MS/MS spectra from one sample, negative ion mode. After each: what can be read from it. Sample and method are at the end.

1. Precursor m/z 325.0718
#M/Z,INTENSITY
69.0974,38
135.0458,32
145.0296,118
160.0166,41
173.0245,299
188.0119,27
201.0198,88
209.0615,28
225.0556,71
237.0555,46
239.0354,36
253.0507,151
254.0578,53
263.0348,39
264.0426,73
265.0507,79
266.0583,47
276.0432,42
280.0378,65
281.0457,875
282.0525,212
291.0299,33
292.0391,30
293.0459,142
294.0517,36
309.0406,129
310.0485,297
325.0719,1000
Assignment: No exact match. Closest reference: 3-(3,4-dimethoxyphenyl)-6-hydroxy-4-methyl-2H-chromen-2-one, COc1ccc(-c2c(C)c3cc(O)ccc3oc2=O)cc1OC ([M-H]- 311.0925), shifted by +13.9793 (+O -H2). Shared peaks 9, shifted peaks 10. Ion C18H13O6-, neutral C18H14O6. The formula is firmer than the structure. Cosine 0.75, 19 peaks. Energy setting: 27.5.
Annotated peaks: 209.0615 C14H9O2- loss of C4H4O4; 225.0556 C14H9O3- loss of C4H4O3; 237.0555 C15H9O3- loss of C3H4O3; 253.0507 C15H9O4- loss of C3H4O2; 265.0507 C16H9O4- loss of C2H4O2; 281.0457 C16H9O5- loss of C2H4O; 293.0459 C17H9O5- loss of CH4O; 309.0406 C17H9O6- loss of CH4; 310.0485 C17H10O6-•; 325.0719 C18H13O6- (precursor)

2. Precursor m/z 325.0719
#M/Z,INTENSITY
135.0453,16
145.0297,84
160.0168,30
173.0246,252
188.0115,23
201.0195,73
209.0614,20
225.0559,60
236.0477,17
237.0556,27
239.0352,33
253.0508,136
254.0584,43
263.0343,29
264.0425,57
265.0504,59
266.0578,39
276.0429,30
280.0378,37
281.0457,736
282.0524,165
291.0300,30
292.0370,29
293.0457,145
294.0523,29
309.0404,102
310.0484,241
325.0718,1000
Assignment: Level 3: related to the [M-H]- ion of 3-(3,4-dimethoxyphenyl)-6-hydroxy-4-methyl-2H-chromen-2-one, COc1ccc(-c2c(C)c3cc(O)ccc3oc2=O)cc1OC, with +O -H2 (+13.9793 Da). (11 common, 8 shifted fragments) Likely C18H14O6, observed as [M-H]-. The link is tentative. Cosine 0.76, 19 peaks. Energy setting: 27.5.
Annotated peaks: 209.0614 C14H9O2- loss of C4H4O4; 225.0559 C14H9O3- loss of C4H4O3; 237.0556 C15H9O3- loss of C3H4O3; 253.0508 C15H9O4- loss of C3H4O2; 265.0504 C16H9O4- loss of C2H4O2; 281.0457 C16H9O5- loss of C2H4O; 293.0457 C17H9O5- loss of CH4O; 309.0404 C17H9O6- loss of CH4; 310.0484 C17H10O6-•; 325.0718 C18H13O6- (precursor)

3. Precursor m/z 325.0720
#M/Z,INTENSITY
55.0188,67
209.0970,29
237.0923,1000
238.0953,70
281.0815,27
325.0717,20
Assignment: Composition C18H13O6-; not identified further. Estimated probability 0.97. Energy setting: 27.5.
Annotated peaks: 55.0188 C3H3O-; 237.0923 C16H13O2- loss of C2O4; 325.0717 C18H13O6- (precursor)

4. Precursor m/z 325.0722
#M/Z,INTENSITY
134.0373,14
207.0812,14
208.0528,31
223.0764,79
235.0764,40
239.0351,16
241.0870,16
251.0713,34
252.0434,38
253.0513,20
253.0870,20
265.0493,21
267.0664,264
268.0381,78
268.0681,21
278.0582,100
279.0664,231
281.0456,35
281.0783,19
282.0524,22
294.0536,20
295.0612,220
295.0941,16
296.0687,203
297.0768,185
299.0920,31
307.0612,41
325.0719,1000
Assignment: Composition C18H13O6-; not identified further. Estimated probability 1.00. Energy setting: 27.5.
Annotated peaks: 207.0812 C15H11O- loss of C3H2O5; 208.0528 C14H8O2-•; 223.0764 C15H11O2- loss of C3H2O4; 235.0764 C16H11O2- loss of C2H2O4; 241.0870 C15H13O3- loss of C3O3; 251.0713 C16H11O3- loss of C2H2O3; 252.0434 C15H8O4-•; 253.0513 C15H9O4- loss of C3H4O2; 253.0870 C16H13O3- loss of C2O3; 267.0664 C16H11O4- loss of C2H2O2; 268.0381 C15H8O5-•; 278.0582 C17H10O4-•; 279.0664 C17H11O4- loss of CH2O2; 281.0456 C16H9O5- loss of C2H4O; 295.0612 C17H11O5- loss of CH2O; 296.0687 C17H12O5-•; 297.0768 C17H13O5- loss of CO; 307.0612 C18H11O5- loss of H2O; 325.0719 C18H13O6- (precursor)

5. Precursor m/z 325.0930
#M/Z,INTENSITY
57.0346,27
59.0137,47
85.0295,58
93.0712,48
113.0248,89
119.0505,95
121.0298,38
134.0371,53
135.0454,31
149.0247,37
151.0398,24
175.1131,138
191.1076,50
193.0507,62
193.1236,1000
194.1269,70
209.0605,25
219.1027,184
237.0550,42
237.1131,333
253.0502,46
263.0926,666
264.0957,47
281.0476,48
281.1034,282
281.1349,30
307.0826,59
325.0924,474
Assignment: C15H17O8-; most likely C15H18O8 as [M-H]-. No structure assigned. Estimated probability 0.99. Energy setting: 27.5.
Annotated peaks: 59.0137 C2H3O2-; 85.0295 C4H5O2-; 93.0712 C7H9-; 113.0248 C5H5O3-; 119.0505 C8H7O-; 175.1131 C12H15O- loss of C3H2O7; 191.1076 C12H15O2- loss of C3H2O6; 193.0507 C10H9O4- loss of C5H8O4; 193.1236 C12H17O2- loss of C3O6; 219.1027 C13H15O3- loss of C2H2O5; 237.1131 C13H17O4- loss of C2O4; 253.0502 C15H9O4- loss of H8O4; 263.0926 C14H15O5- loss of CH2O3; 281.1034 C14H17O6- loss of CO2; 307.0826 C15H15O7- loss of H2O; 325.0924 C15H17O8- (precursor)
Ranked candidates for C15H18O8 [M-H]-: O=C(O)C1CC(C(=O)O)C2C1CC1C(C(=O)O)CC(C(=O)O)C12: 19%; O=C(O)C(CC1C2C=CC(C2)C1CC(C(=O)O)C(=O)O)C(=O)O: 15%; O=C(O)CC1=C(CC(=O)O)C2CC1C(CC(=O)O)C2CC(=O)O: 6%; cycloundeca-1,10-diene-1,2,6,7-tetracarboxylic acid, O=C(O)C1=C(C(=O)O)CCCC(C(=O)O)C(C(=O)O)CCC=C1: 5%; CCC1=CC2C(C(=O)O)C(C(=O)O)C1(C)C(C(=O)O)C2C(=O)O: 5%; not listed: 50%

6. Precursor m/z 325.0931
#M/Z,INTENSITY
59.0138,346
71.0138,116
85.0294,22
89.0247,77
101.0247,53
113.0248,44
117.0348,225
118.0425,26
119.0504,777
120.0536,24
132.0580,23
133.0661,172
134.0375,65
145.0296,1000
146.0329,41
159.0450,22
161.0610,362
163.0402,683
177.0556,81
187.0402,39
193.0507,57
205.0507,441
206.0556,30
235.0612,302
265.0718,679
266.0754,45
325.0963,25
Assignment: Composition C15H17O8-; not identified further. Class: Cinnamic acids and derivatives. Estimated probability 1.00. Energy setting: 27.5.
Annotated peaks: 59.0138 C2H3O2-; 71.0138 C3H3O2-; 89.0247 C3H5O3-; 101.0247 C4H5O3-; 113.0248 C5H5O3-; 117.0348 C8H5O-; 119.0504 C8H7O-; 133.0661 C9H9O- loss of C6H8O7; 145.0296 C9H5O2- loss of C6H12O6; 161.0610 C10H9O2- loss of C5H8O6; 163.0402 C9H7O3- loss of C6H10O5; 177.0556 C10H9O3- loss of C5H8O5; 193.0507 C10H9O4- loss of C5H8O4; 205.0507 C11H9O4- loss of C4H8O4; 235.0612 C12H11O5- loss of C3H6O3; 265.0718 C13H13O6- loss of C2H4O2; 325.0963 C15H17O8- (precursor)

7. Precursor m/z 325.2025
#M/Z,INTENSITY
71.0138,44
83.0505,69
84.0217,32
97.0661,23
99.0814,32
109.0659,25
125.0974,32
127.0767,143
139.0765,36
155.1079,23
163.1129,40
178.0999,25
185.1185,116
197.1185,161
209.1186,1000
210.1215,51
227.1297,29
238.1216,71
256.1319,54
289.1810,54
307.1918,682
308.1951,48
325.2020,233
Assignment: C18H29O5-; most likely C18H30O5 as [M-H]-. No structure assigned. Estimated probability 0.99. Energy setting: 27.5.
Annotated peaks: 71.0138 C3H3O2-; 83.0505 C5H7O-; 127.0767 C7H11O2- loss of C11H18O3; 163.1129 C11H15O- loss of C7H14O4; 185.1185 C10H17O3- loss of C8H12O2; 197.1185 C11H17O3- loss of C7H12O2; 209.1186 C12H17O3- loss of C6H12O2; 289.1810 C18H25O3- loss of 2 H2O; 307.1918 C18H27O4- loss of H2O; 325.2020 C18H29O5- (precursor)

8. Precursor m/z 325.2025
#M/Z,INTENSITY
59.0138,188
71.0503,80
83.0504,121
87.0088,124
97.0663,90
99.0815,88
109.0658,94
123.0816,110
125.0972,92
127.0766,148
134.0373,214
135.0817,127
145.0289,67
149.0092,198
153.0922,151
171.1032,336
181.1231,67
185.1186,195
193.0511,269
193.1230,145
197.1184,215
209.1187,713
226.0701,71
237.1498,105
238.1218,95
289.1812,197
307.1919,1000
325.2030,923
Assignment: C18H29O5-; most likely C18H30O5 as [M-H]-. No structure assigned. Estimated probability 0.92. Energy setting: 27.5.
Annotated peaks: 59.0138 C2H3O2-; 71.0503 C4H7O-; 83.0504 C5H7O-; 87.0088 C3H3O3-; 97.0663 C6H9O-; 99.0815 C6H11O-; 109.0658 C7H9O-; 123.0816 C8H11O-; 125.0972 C8H13O-; 127.0766 C7H11O2- loss of C11H18O3; 134.0373 C8H6O2-•; 135.0817 C9H11O- loss of C9H18O4; 145.0289 C9H5O2- loss of C9H24O3; 153.0922 C9H13O2- loss of C9H16O3; 171.1032 C9H15O3- loss of C9H14O2; 181.1231 C11H17O2- loss of C7H12O3; 185.1186 C10H17O3- loss of C8H12O2; 193.1230 C12H17O2- loss of C6H12O3; 197.1184 C11H17O3- loss of C7H12O2; 209.1187 C12H17O3- loss of C6H12O2; 237.1498 C14H21O3- loss of C4H8O2; 289.1812 C18H25O3- loss of 2 H2O; 307.1919 C18H27O4- loss of H2O; 325.2030 C18H29O5- (precursor)

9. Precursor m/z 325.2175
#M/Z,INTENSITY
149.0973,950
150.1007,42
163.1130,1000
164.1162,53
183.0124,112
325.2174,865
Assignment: C22H29O2-; most likely C22H30O2 as [M-H]-. No structure assigned. Estimated probability 1.00. Energy setting: 27.5.
Annotated peaks: 149.0973 C10H13O- loss of C12H16O; 163.1130 C11H15O- loss of C11H14O; 325.2174 C22H29O2- (precursor)
Ranked candidates for C22H30O2 [M-H]-: Cc1cc(Cc2cc(C)cc(C(C)(C)C)c2O)c(O)c(C(C)C)c1: 19%; Cc1cc(Cc2cccc(C(C)(C)C)c2O)c(O)c(C(C)(C)C)c1: 5%; Cc1cc(Cc2cc(C(C)(C)C)ccc2O)c(O)c(C(C)(C)C)c1: 4%; Cc1cc(O)c(C(C)C)cc1Cc1cc(C(C)(C)C)c(O)cc1C: 3%; Cc1cc(C(C)(C)C)cc(Cc2cc(C(C)(C)C)ccc2O)c1O (in silico): 3%; not listed: 66%

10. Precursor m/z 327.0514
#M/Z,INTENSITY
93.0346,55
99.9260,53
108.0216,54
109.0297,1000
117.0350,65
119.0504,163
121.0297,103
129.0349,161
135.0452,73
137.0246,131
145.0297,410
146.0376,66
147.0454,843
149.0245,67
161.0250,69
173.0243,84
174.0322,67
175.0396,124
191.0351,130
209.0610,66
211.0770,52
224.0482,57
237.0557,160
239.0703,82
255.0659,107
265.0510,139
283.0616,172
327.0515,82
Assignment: C17H11O7-; most likely C17H12O7 as [M-H]-. No structure assigned. Estimated probability 0.99. Energy setting: 27.5.
Annotated peaks: 93.0346 C6H5O-; 109.0297 C6H5O2-; 117.0350 C8H5O-; 121.0297 C7H5O2-; 129.0349 C9H5O- loss of C8H6O6; 137.0246 C7H5O3- loss of C10H6O4; 145.0297 C9H5O2- loss of C8H6O5; 147.0454 C9H7O2- loss of C8H4O5; 149.0245 C8H5O3- loss of C9H6O4; 161.0250 C9H5O3- loss of C8H6O4; 175.0396 C10H7O3- loss of C7H4O4; 191.0351 C10H7O4- loss of C7H4O3; 209.0610 C14H9O2- loss of C3H2O5; 211.0770 C14H11O2- loss of C3O5; 237.0557 C15H9O3- loss of C2H2O4; 255.0659 C15H11O4- loss of C2O3; 265.0510 C16H9O4- loss of CH2O3; 283.0616 C16H11O5- loss of CO2; 327.0515 C17H11O7- (precursor)
Ranked candidates for C17H12O7 [M-H]-: O=C1OC(=Cc2ccc(O)c(O)c2)C(O)=C1c1ccc(O)c(O)c1: 15%; not listed: 85%

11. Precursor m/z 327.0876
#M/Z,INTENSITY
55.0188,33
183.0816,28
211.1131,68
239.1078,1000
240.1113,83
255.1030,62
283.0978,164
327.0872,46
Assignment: C18H15O6-; most likely C18H16O6 as [M-H]-. No structure assigned. Estimated probability 0.94. Energy setting: 27.5.
Annotated peaks: 211.1131 C15H15O- loss of C3O5; 239.1078 C16H15O2- loss of C2O4; 255.1030 C16H15O3- loss of C2O3; 283.0978 C17H15O4- loss of CO2; 327.0872 C18H15O6- (precursor)
Ranked candidates for C18H16O6 [M-H]-: 2,4-bis(4-hydroxyphenyl)cyclobutane-1,3-dicarboxylic acid, O=C(O)C1C(c2ccc(O)cc2)C(C(=O)O)C1c1ccc(O)cc1: 28%; O=C(O)C1C(C(=O)O)C(c2ccc(O)cc2)C1c1ccc(O)cc1: 8%; 2,4-bis(3-hydroxyphenyl)cyclobutane-1,3-dicarboxylic acid, O=C(O)C1C(c2cccc(O)c2)C(C(=O)O)C1c1cccc(O)c1: 6%; 2,4-bis(2-hydroxyphenyl)cyclobutane-1,3-dicarboxylic acid, O=C(O)C1C(c2ccccc2O)C(C(=O)O)C1c1ccccc1O: 4%; not listed: 54%

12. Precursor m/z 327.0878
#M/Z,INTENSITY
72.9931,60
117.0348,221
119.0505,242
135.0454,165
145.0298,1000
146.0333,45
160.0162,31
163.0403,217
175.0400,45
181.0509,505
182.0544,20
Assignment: Composition C18H15O6-; not identified further. Estimated probability 1.00. Energy setting: 27.5.
Annotated peaks: 72.9931 C2HO3-; 117.0348 C8H5O-; 119.0505 C8H7O-; 135.0454 C8H7O2- loss of C10H8O4; 145.0298 C9H5O2- loss of C9H10O4; 163.0403 C9H7O3- loss of C9H8O3; 175.0400 C10H7O3- loss of C8H8O3; 181.0509 C9H9O4- loss of C9H6O2
